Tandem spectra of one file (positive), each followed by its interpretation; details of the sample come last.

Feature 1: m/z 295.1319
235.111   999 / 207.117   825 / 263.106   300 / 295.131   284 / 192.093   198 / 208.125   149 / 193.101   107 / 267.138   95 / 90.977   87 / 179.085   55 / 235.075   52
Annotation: Ion formula C19H19O3+; adduct and structure open. Estimated probability 0.98. It comes off at 247 s.
Fragment ions: 179.085 C14H11+; 192.093 C15H12+•; 193.101 C15H13+; 207.117 C16H15+ loss of C3H4O3; 208.125 C16H16+•; 235.111 C17H15O+ loss of C2H4O2; 263.106 C18H15O2+ loss of CH4O; 267.138 C18H19O2+ loss of CO; 295.131 precursor

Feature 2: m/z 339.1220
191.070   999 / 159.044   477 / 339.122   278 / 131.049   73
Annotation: Ion formula C20H19O5+; adduct and structure open. Estimated probability 0.99. It comes off at 247 s.
Fragment ions: 131.049 C9H7O+; 159.044 C10H7O2+; 191.070 C11H11O3+; 339.122 precursor

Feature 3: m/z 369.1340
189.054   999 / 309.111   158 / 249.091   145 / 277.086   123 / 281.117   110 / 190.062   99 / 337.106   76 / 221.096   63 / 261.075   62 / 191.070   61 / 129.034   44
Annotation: Ion formula C21H21O6+; adduct and structure open. Estimated probability 0.99. It comes off at 248 s.
Fragment ions: 129.034 C9H5O+; 189.054 C11H9O3+; 191.070 C11H11O3+; 221.096 C16H13O+; 249.091 C17H13O2+; 277.086 C18H13O3+ loss of C3H8O3; 281.117 C18H17O3+ loss of C3H4O3

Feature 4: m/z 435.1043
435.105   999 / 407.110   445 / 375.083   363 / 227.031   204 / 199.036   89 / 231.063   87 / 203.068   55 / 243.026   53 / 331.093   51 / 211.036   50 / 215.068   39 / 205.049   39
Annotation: Ion C22H20NaO8+, likely [M+Na]+ of C22H20O8; structure open. Estimated probability 0.96. It comes off at 248 s.
Fragment ions: 199.036 C10H8NaO3+; 203.068 C10H12NaO3+; 205.049 C11H9O4+; 211.036 C11H8NaO3+; 215.068 C11H12NaO3+; 227.031 C11H8NaO4+; 231.063 C11H12NaO4+; 243.026 C11H8NaO5+; 375.083 C20H16NaO6+ loss of C2H4O2; 407.110 C21H20NaO7+ loss of CO; 435.105 precursor

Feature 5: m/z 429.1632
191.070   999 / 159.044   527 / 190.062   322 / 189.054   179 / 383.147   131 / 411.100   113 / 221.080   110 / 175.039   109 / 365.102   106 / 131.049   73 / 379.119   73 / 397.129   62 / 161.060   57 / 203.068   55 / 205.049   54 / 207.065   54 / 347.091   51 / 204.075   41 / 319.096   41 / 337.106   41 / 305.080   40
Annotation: Not annotated. It comes off at 250 s.

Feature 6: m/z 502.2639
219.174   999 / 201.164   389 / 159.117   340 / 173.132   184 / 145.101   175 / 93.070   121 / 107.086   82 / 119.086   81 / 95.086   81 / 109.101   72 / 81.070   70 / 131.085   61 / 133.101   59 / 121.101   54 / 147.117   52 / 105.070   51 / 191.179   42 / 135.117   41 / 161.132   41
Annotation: Ion C24H40NO10+, likely [M+NH4]+ of C24H36O10; structure open. Class: Prenol lipids. Estimated probability 0.97. It comes off at 253 s.
Fragment ions: 81.070 C6H9+; 93.070 C7H9+; 95.086 C7H11+; 105.070 C8H9+; 107.086 C8H11+; 109.101 C8H13+; 119.086 C9H11+; 121.101 C9H13+; 131.085 C10H11+; 133.101 C10H13+; 135.117 C10H15+; 145.101 C11H13+; 147.117 C11H15+; 159.117 C12H15+; 161.132 C12H17+; 173.132 C13H17+; 191.179 C14H23+; 201.164 C15H21+; 219.174 C15H23O+

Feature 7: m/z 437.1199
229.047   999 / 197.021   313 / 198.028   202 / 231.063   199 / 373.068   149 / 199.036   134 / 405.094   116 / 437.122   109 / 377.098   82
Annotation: Ion C22H22NaO8+, likely [M+Na]+ of C22H22O8; structure open. Estimated probability 0.92. It comes off at 253 s.
Fragment ions: 197.021 C10H6NaO3+; 198.028 C10H7NaO3+•; 199.036 C10H8NaO3+; 229.047 C11H10NaO4+; 231.063 C11H12NaO4+; 405.094 C21H18NaO7+ loss of CH4O; 437.122 precursor

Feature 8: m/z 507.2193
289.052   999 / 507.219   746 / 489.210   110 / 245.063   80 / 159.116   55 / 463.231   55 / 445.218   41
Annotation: Ion C24H36NaO10+, likely [M+Na]+ of C24H36O10; structure open. Class: Prenol lipids. Estimated probability 0.97. It comes off at 254 s.
Fragment ions: 159.116 C12H15+; 245.063 C8H14NaO7+; 289.052 C9H14NaO9+; 463.231 C23H36NaO8+ loss of CO2; 489.210 C24H34NaO9+ loss of H2O; 507.219 precursor

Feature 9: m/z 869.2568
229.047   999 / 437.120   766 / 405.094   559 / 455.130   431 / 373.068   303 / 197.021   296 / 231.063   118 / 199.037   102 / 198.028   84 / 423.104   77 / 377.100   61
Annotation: No confident match or formula. It comes off at 258 s.

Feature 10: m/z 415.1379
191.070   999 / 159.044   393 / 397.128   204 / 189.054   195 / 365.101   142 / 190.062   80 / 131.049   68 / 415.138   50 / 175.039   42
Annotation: Ion formula C22H23O8+; adduct and structure open. Estimated probability 1.00. It comes off at 258 s.
Fragment ions: 131.049 C9H7O+; 159.044 C10H7O2+; 175.039 C10H7O3+; 189.054 C11H9O3+; 191.070 C11H11O3+; 365.101 C21H17O6+ loss of CH6O2; 397.128 C22H21O7+ loss of H2O; 415.138 precursor

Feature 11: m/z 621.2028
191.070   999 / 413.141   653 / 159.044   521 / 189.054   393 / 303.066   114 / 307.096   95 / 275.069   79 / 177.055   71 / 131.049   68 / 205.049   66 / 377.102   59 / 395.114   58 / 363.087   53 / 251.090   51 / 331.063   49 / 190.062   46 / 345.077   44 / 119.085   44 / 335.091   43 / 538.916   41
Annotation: No annotation. It comes off at 262 s.

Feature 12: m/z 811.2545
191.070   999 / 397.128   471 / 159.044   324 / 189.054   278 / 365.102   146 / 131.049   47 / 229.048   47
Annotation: No annotation. It comes off at 262 s.

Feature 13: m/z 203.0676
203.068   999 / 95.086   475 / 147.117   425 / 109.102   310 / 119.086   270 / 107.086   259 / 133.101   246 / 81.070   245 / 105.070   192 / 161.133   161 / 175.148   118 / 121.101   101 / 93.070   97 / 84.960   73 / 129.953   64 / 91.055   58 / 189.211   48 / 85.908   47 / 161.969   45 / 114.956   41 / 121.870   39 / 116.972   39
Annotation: Ion formula C10H12NaO3+; adduct and structure open. Estimated probability 0.96. It comes off at 263 s.
Fragment ions: 81.070 C6H9+; 91.055 C7H7+; 93.070 C7H9+; 95.086 C7H11+; 105.070 C8H9+ loss of C2H3NaO3; 107.086 C8H11+ loss of C2HNaO3; 119.086 C9H11+ loss of CHNaO3; 203.068 precursor

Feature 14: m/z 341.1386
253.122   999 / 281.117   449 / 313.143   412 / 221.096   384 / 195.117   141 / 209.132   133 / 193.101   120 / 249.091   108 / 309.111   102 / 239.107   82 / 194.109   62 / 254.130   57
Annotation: Ion formula C20H21O5+; adduct and structure open. Estimated probability 0.95. It comes off at 264 s.
Fragment ions: 193.101 C15H13+; 195.117 C15H15+; 209.132 C16H17+; 221.096 C16H13O+; 239.107 C16H15O2+; 249.091 C17H13O2+ loss of C3H8O3; 253.122 C17H17O2+ loss of C3H4O3; 281.117 C18H17O3+ loss of C2H4O2; 313.143 C19H21O4+ loss of CO

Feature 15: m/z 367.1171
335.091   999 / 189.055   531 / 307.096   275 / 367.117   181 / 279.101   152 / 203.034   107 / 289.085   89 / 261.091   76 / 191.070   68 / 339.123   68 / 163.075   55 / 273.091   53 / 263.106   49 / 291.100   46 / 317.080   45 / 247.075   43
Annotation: Ion formula C21H19O6+; adduct and structure open. Estimated probability 0.99. It comes off at 268 s.
Fragment ions: 163.075 C10H11O2+; 189.055 C11H9O3+; 191.070 C11H11O3+; 203.034 C11H7O4+; 247.075 C17H11O2+; 261.091 C18H13O2+; 263.106 C18H15O2+; 273.091 C19H13O2+ loss of C2H6O4; 279.101 C18H15O3+ loss of C3H4O3; 289.085 C19H13O3+ loss of C2H6O3; 307.096 C19H15O4+ loss of C2H4O2; 317.080 C20H13O4+ loss of CH6O2; 335.091 C20H15O5+ loss of CH4O; 339.123 C20H19O5+ loss of CO; 367.117 precursor

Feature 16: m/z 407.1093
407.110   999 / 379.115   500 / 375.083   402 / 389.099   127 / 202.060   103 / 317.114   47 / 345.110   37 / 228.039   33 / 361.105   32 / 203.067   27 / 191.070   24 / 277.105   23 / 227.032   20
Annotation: Ion formula C21H20NaO7+; adduct and structure open. This ion alone may not settle the call. Estimated probability 0.97. It comes off at 268 s.
Fragment ions: 191.070 C11H11O3+; 202.060 C10H11NaO3+•; 203.067 C10H12NaO3+; 227.032 C11H8NaO4+; 317.114 C19H18NaO3+ loss of C2H2O4; 345.110 C20H18NaO4+ loss of CH2O3; 361.105 C20H18NaO5+ loss of CH2O2; 375.083 C20H16NaO6+ loss of CH4O; 379.115 C20H20NaO6+ loss of CO; 389.099 C21H18NaO6+ loss of H2O; 407.110 precursor

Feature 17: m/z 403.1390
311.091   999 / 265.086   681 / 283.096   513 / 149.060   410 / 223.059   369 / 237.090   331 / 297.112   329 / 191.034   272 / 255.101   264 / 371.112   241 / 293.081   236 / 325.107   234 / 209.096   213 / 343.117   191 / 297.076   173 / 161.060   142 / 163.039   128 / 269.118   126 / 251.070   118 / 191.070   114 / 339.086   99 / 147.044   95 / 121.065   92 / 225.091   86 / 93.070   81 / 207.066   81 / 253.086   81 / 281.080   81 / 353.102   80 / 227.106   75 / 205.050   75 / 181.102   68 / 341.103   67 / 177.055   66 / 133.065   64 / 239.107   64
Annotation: Ion formula C21H23O8+; adduct and structure open. Estimated probability 0.94. It comes off at 269 s.
Fragment ions: 93.070 C7H9+; 121.065 C8H9O+; 133.065 C9H9O+; 147.044 C9H7O2+; 149.060 C9H9O2+; 161.060 C10H9O2+; 163.039 C9H7O3+; 177.055 C10H9O3+; 181.102 C14H13+; 191.034 C10H7O4+; 191.070 C11H11O3+; 205.050 C11H9O4+; 207.066 C11H11O4+; 209.096 C15H13O+; 225.091 C15H13O2+; 227.106 C15H15O2+; 237.090 C16H13O2+; 239.107 C16H15O2+; 251.070 C16H11O3+; 253.086 C16H13O3+; 255.101 C16H15O3+; 265.086 C17H13O3+; 269.118 C17H17O3+; 281.080 C17H13O4+; 283.096 C17H15O4+; 293.081 C18H13O4+; 297.076 C17H13O5+; 297.112 C18H17O4+; 311.091 C18H15O5+ loss of C3H8O3; 325.107 C19H17O5+ loss of C2H6O3; 339.086 C19H15O6+ loss of C2H8O2; 341.103 C19H17O6+ loss of C2H6O2; 353.102 C20H17O6+ loss of CH6O2; 371.112 C20H19O7+ loss of CH4O

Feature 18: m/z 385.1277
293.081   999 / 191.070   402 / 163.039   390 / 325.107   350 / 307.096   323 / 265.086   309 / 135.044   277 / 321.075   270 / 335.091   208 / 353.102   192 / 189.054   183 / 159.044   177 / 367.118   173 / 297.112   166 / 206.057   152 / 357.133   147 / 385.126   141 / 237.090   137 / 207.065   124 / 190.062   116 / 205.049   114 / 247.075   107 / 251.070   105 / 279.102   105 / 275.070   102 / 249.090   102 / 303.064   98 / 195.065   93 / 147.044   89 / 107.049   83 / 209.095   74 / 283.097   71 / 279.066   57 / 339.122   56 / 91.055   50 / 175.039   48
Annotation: Ion formula C21H21O7+; adduct and structure open. Estimated probability 0.99. It comes off at 269 s.
Fragment ions: 91.055 C7H7+; 107.049 C7H7O+; 135.044 C8H7O2+; 147.044 C9H7O2+; 159.044 C10H7O2+; 163.039 C9H7O3+; 175.039 C10H7O3+; 189.054 C11H9O3+; 190.062 C11H10O3+•; 191.070 C11H11O3+; 195.065 C10H11O4+; 205.049 C11H9O4+; 206.057 C11H10O4+•; 207.065 C11H11O4+; 247.075 C17H11O2+; 249.090 C17H13O2+; 251.070 C16H11O3+; 265.086 C17H13O3+; 279.066 C17H11O4+; 279.102 C18H15O3+; 283.097 C17H15O4+; 293.081 C18H13O4+ loss of C3H8O3; 297.112 C18H17O4+ loss of C3H4O3; 321.075 C19H13O5+ loss of C2H8O2; 325.107 C19H17O5+ loss of C2H4O2; 335.091 C20H15O5+ loss of CH6O2; 353.102 C20H17O6+ loss of CH4O; 357.133 C20H21O6+ loss of CO; 367.118 C21H19O6+ loss of H2O; 385.126 precursor

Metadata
Organism: Stachytarpheta cayennensis
MS platform: Q Exactive
Preparation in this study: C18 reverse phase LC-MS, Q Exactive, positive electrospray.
Extract: methanol-water (4:1)
Material: plant
Latitude and longitude as deposited: 21.59 N, 157.96 W
Method: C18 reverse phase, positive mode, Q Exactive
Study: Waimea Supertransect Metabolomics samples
